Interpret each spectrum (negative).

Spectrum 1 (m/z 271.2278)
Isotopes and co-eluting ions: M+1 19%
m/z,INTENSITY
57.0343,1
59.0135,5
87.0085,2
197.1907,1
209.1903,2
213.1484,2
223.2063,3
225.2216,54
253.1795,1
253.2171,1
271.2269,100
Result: Ion formula C16H31O3-; adduct and structure open. Class: Fatty Acyls. RT = 1.0 min Energy setting: 35.
Fragment ions: 271.2269 = C16H31O3- precursor | 225.2216 = C15H29O- loss of CH2O2 | 223.2063 = C15H27O- loss of CH4O2 | 59.0135 = C2H3O2-

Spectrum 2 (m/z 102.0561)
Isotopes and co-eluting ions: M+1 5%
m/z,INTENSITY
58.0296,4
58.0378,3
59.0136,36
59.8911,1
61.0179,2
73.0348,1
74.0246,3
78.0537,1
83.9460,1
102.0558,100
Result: Ion formula C4H8NO2-; adduct and structure open. Class: Carboxylic acids and derivatives. Possibly formed in the source. RT = 8.7 min Energy setting: 35.
Fragment ions: 102.0558 = C4H8NO2- precursor | 74.0246 = C2H4NO2- loss of C2H4 | 59.0136 = C2H3O2- loss of C2H5N | 58.0296 = C2H4NO- loss of C2H4O

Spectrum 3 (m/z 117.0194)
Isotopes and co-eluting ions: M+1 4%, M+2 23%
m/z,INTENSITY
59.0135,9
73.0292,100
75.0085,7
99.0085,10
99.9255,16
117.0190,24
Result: Ion formula C4H5O4-; adduct and structure open. RT = 9.0 min Energy setting: 35.
Fragment ions: 117.0190 = C4H5O4- precursor | 99.0085 = C4H3O3- loss of H2O | 75.0085 = C2H3O3- loss of C2H2O | 73.0292 = C3H5O2- loss of CO2 | 59.0135 = C2H3O2- loss of C2H2O2

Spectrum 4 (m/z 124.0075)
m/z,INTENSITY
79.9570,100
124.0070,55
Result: Best structure, with high confidence: Taurine, NCCS(=O)(=O)O (C2H7NO3S, [M-H]-). Class: Organic sulfonic acids and derivatives. RT = 6.9 min Energy setting: 35.
Candidates for C2H7NO3S [M-H]-, with the chance of each: 95% Taurine, NCCS(=O)(=O)O | 5% other

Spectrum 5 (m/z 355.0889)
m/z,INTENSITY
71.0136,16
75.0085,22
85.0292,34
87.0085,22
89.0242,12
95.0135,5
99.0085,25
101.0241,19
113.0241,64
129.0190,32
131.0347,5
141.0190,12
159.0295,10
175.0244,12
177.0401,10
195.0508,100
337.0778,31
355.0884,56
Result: C12H19O12-; most likely C12H20O12 as [M-H]-. No structure assigned. RT = 9.1 min Energy setting: 35.
Fragment ions: 355.0884 = C12H19O12- precursor | 195.0508 = C6H11O7- | 177.0401 = C6H9O6- | 175.0244 = C6H7O6- | 159.0295 = C6H7O5- | 141.0190 = C6H5O4- | 131.0347 = C5H7O4- | 129.0190 = C5H5O4- | 113.0241 = C5H5O3- | 101.0241 = C4H5O3- | 99.0085 = C4H3O3- | 95.0135 = C5H3O2- | 89.0242 = C3H5O3- | 87.0085 = C3H3O3- | 85.0292 = C4H5O2- | 75.0085 = C2H3O3- | 71.0136 = C3H3O2-

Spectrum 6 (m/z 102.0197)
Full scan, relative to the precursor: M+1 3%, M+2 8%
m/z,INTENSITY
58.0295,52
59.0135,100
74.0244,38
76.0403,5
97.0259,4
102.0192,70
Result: C3H4NO3-; most likely C3H5NO3 as [M-H]-. No structure assigned. RT = 5.6 min Energy setting: 35.
Candidates for C3H5NO3 [M-H]-, with the chance of each: 15% N-formyl-N-hydroxyacetamide, CC(=O)N(O)C=O | 9% N-formylglycine, O=CNCC(=O)O | 3% 3-hydroxy-2-oxopropanamide, NC(=O)C(=O)CO (in silico) | 73% other
Fragment ions: 102.0192 = C3H4NO3- precursor | 74.0244 = C2H4NO2- loss of CO | 59.0135 = C2H3O2- loss of HNCO | 58.0295 = C2H4NO- loss of CO2

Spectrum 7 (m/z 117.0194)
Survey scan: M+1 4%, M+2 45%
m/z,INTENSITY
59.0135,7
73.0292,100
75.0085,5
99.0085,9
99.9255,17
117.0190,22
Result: C4H5O4-; most likely C4H6O4 as [M-H]-. No structure assigned. RT = 8.4 min Energy setting: 35.
Candidates for C4H6O4 [M-H]-, with the chance of each: 37% Succinic acid, O=C(O)CCC(=O)O | 63% other
Fragment ions: 117.0190 = C4H5O4- precursor | 99.0085 = C4H3O3- loss of H2O | 75.0085 = C2H3O3- loss of C2H2O | 73.0292 = C3H5O2- loss of CO2 | 59.0135 = C2H3O2- loss of C2H2O2

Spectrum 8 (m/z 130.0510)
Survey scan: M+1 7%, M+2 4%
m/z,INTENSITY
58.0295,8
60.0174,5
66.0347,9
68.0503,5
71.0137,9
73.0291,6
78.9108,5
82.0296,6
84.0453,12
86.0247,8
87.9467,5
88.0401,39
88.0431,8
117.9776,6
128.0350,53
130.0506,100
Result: C5H9NO3, [M-H]-: 4-hydroxyproline or an isomer (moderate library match). O=C(O)C1CC(O)CN1. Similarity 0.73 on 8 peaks. RT = 7.7 min Energy setting: 35.
Fragment ions: 130.0506 = C5H8NO3- precursor | 86.0247 = C3H4NO2- loss of C2H4O | 84.0453 = C4H6NO- loss of CH2O2 | 82.0296 = C4H4NO- loss of CH4O2 | 73.0291 = C3H5O2- loss of C2H3NO | 71.0137 = C3H3O2- loss of C2H5NO | 68.0503 = C4H6N- loss of CH2O3 | 66.0347 = C4H4N- loss of CH2O2 + H2O

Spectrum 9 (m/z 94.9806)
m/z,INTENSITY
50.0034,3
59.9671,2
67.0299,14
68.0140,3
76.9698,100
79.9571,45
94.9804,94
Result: Ion formula CH3O3S-; adduct and structure open. Possibly formed in the source. RT = 3.9 min Energy setting: 35.
Fragment ions: 94.9804 = CH3O3S- precursor | 76.9698 = CHO2S- loss of H2O

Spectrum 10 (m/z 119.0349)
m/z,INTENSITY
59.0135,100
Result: Ion formula C4H7O4-; adduct and structure open. RT = 0.4 min Energy setting: 35.
Fragment ions: 59.0135 = C2H3O2- loss of C2H4O2

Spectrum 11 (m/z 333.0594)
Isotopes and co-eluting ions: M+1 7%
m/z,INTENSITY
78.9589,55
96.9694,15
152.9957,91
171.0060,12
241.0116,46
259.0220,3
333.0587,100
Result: C9H18O11P-; most likely C9H19O11P as [M-H]-. No structure assigned. Class: Glycerophospholipids. RT = 9.1 min Energy setting: 35.
Candidates for C9H19O11P [M-H]-, with the chance of each: 49% Glycerylphosphoinositol, O=P(O)(OCC(O)CO)OC1C(O)C(O)C(O)C(O)C1O | 7% O=P(O)(OCC(O)CO)OC1OC(CO)C(O)C(O)C1O | 3% O=P(O)(OC(CO)CO)OC1C(O)C(O)C(O)C(O)C1O (in silico) | 41% other
Fragment ions: 333.0587 = C9H18O11P- precursor | 241.0116 = C6H10O8P- loss of C3H8O3 | 171.0060 = C3H8O6P- | 152.9957 = C3H6O5P- | 96.9694 = H2O4P- | 78.9589 = O3P-

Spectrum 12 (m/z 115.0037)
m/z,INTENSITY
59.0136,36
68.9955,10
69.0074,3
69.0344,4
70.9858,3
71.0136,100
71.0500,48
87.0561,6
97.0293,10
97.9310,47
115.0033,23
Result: Ion formula C4H3O4-; adduct and structure open. RT = 5.9 min Energy setting: 35.
Fragment ions: 115.0033 = C4H3O4- precursor | 71.0136 = C3H3O2- loss of CO2 | 59.0136 = C2H3O2- loss of C2O2

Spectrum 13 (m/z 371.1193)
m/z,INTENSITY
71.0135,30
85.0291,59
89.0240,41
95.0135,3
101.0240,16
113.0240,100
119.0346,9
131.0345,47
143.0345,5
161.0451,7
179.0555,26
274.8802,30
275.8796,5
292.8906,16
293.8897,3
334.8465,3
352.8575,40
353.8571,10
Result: Ion formula C13H23O12-; adduct and structure open. RT = 8.1 min Energy setting: 35.
Fragment ions: 179.0555 = C6H11O6- | 161.0451 = C6H9O5- | 143.0345 = C6H7O4- | 131.0345 = C5H7O4- | 119.0346 = C4H7O4- | 113.0240 = C5H5O3- | 101.0240 = C4H5O3- | 89.0240 = C3H5O3- | 85.0291 = C4H5O2- | 71.0135 = C3H3O2-

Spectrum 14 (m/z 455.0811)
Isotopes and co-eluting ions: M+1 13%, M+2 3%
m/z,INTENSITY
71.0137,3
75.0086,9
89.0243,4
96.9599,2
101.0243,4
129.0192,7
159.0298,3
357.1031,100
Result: Ion formula probably C12H24O16P-. RT = 9.0 min Energy setting: 35.
Fragment ions: 357.1031 = C12H21O12- loss of H3PO4 | 129.0192 = C5H5O4- | 89.0243 = C3H5O3- | 75.0086 = C2H3O3-

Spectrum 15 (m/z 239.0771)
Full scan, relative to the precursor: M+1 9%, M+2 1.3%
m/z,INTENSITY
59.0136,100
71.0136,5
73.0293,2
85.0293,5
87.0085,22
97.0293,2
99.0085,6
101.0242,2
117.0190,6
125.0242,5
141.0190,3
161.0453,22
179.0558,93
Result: Ion formula C8H15O8-; adduct and structure open. RT = 8.3 min Energy setting: 35.
Fragment ions: 179.0558 = C6H11O6- loss of C2H4O2 | 161.0453 = C6H9O5- loss of C2H6O3 | 125.0242 = C6H5O3- | 117.0190 = C4H5O4- | 99.0085 = C4H3O3- | 87.0085 = C3H3O3- | 85.0293 = C4H5O2- | 71.0136 = C3H3O2- | 59.0136 = C2H3O2-

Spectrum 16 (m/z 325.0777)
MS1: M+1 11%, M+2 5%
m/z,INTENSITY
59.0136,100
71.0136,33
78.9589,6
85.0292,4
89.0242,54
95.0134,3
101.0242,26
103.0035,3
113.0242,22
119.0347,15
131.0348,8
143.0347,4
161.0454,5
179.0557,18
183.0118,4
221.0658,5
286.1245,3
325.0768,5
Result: Ion formula C11H17O11-; adduct and structure open. RT = 9.0 min Energy setting: 35.
Fragment ions: 325.0768 = C11H17O11- precursor | 221.0658 = C8H13O7- | 179.0557 = C6H11O6- | 161.0454 = C6H9O5- | 131.0348 = C5H7O4- | 119.0347 = C4H7O4- | 113.0242 = C5H5O3- | 101.0242 = C4H5O3- | 89.0242 = C3H5O3- | 85.0292 = C4H5O2- | 71.0136 = C3H3O2- | 59.0136 = C2H3O2-

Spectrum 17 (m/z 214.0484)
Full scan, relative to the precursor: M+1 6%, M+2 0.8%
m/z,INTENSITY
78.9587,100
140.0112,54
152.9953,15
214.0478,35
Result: Ion formula C5H13NO6P-; adduct and structure open. RT = 8.3 min Energy setting: 35.
Fragment ions: 214.0478 = C5H13NO6P- precursor | 152.9953 = C3H6O5P- loss of C2H7NO | 140.0112 = C2H7NO4P- loss of C3H6O2 | 78.9587 = O3P-

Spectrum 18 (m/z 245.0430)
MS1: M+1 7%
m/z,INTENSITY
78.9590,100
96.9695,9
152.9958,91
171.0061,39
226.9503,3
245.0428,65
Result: Ion formula C6H14O8P-; adduct and structure open. RT = 7.9 min Energy setting: 35.
Fragment ions: 245.0428 = C6H14O8P- precursor | 171.0061 = C3H8O6P- loss of C3H6O2 | 152.9958 = C3H6O5P- loss of C3H8O3 | 96.9695 = H2O4P- | 78.9590 = O3P-

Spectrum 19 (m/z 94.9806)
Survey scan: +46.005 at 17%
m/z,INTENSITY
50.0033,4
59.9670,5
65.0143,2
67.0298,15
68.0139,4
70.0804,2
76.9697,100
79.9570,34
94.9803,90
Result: Ion formula CH3O3S-; adduct and structure open. Possibly formed in the source. RT = 5.1 min Energy setting: 35.
Fragment ions: 94.9803 = CH3O3S- precursor | 76.9697 = CHO2S- loss of H2O

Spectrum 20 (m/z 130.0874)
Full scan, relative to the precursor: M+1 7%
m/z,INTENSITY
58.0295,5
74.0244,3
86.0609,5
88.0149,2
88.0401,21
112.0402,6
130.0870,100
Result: C6H12NO2-; most likely C6H13NO2 as [M-H]-. No structure assigned. Class: Carboxylic acids and derivatives. RT = 6.1 min Energy setting: 35.
Fragment ions: 130.0870 = C6H12NO2- precursor | 88.0401 = C3H6NO2- loss of C3H6 | 86.0609 = C4H8NO- loss of C2H4O | 74.0244 = C2H4NO2- loss of C4H8 | 58.0295 = C2H4NO- loss of C4H8O

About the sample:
Sample origin: Homo sapiens
MS platform: Thermo Orbitrap Fusion Lumos Tribrid
Preparation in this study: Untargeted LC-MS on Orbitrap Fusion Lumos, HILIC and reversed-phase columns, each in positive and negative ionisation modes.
Material: pre-infusion CD19 CAR-T cells
Clinical group: leukemia
Method: HILIC negative mode
Sample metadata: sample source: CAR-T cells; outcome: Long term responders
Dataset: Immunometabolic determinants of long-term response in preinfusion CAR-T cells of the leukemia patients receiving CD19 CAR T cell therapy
